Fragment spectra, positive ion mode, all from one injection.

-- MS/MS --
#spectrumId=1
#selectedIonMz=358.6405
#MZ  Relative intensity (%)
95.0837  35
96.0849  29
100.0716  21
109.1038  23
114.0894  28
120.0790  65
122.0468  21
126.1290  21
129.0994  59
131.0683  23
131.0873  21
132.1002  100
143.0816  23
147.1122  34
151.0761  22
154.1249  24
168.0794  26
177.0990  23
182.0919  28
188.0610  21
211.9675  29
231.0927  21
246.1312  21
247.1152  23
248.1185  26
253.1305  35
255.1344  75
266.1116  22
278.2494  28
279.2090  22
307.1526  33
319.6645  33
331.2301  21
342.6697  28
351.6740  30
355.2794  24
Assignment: No annotation. RT 8.8 min.

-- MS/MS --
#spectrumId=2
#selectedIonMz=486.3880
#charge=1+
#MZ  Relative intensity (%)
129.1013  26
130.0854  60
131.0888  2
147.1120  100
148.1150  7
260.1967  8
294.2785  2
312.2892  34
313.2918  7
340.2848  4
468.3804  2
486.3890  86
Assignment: C26H52N3O5+; most likely C26H51N3O5 as [M+H]+. No structure assigned. Confidence 1.00. RT 8.8 min.
Structure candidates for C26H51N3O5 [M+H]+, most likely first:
  CCCCCCCCCCCC(O)CC(=O)NC(C(=O)NC(CCCCN)C(=O)O)C(C)CC (in silico) (0.09)
  CCCCCCCCCCCC(O)CC(=O)NC(CC(C)C)C(=O)NC(CCCCN)C(=O)O (in silico) (0.04)
  other (0.87)
Fragment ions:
  130.0854: C6H12NO2+
  147.1120: C6H15N2O2+
  312.2892: C19H38NO2+
  340.2848: C20H38NO3+
  486.3890: C26H52N3O5+ (precursor)

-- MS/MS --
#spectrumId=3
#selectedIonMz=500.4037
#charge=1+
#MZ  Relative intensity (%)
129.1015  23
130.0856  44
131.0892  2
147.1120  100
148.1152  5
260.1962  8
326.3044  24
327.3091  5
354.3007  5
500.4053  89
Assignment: C27H54N3O5+; most likely C27H53N3O5 as [M+H]+. No structure assigned. Likely class: Polypeptides. Confidence 0.99. RT 9.2 min.
Fragment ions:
  130.0856: C6H12NO2+
  147.1120: C6H15N2O2+
  260.1962: C12H26N3O3+
  326.3044: C20H40NO2+
  500.4053: C27H54N3O5+ (precursor)

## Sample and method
Species: Photorhabdus or Xenorhabdus
MS platform: impact
Preparation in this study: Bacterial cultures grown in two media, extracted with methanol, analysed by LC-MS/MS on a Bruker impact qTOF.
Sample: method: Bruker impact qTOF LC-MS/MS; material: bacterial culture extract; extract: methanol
Data set: PhotoXeno Thai screen
MassIVE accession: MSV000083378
